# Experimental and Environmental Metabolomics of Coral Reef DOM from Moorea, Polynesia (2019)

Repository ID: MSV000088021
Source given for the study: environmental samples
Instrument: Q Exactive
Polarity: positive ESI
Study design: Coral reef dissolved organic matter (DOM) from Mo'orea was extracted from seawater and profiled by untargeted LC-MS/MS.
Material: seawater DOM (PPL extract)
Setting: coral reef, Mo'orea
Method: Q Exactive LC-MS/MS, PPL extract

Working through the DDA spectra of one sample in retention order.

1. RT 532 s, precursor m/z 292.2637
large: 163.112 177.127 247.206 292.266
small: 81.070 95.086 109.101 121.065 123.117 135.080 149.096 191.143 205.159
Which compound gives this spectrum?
The ion is C19H34NO+. Class: Benzene and substituted derivatives.
Assigned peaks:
  292.266 C19H34NO+ (precursor)
  247.206 C17H27O+ loss of C2H7N
  191.143 C13H19O+
  177.127 C12H17O+
  163.112 C11H15O+
  149.096 C10H13O+
  135.080 C9H11O+
  109.101 C8H13+
  95.086 C7H11+
  81.070 C6H9+

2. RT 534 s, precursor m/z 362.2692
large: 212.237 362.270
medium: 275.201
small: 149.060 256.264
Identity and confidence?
Ion formula probably C22H36NO3+.
Assigned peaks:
  362.270 C22H36NO3+ (precursor)
  275.201 C18H27O2+ loss of C4H9NO
  212.237 C14H30N+
  149.060 C9H9O2+

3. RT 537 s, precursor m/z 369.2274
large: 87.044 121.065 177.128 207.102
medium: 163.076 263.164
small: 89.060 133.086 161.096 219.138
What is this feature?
The ion is C20H33O6+. Class: Benzene and substituted derivatives.
Assigned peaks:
  263.164 C16H23O3+
  207.102 C12H15O3+
  177.128 C12H17O+
  163.076 C10H11O2+
  121.065 C8H9O+
  87.044 C4H7O2+
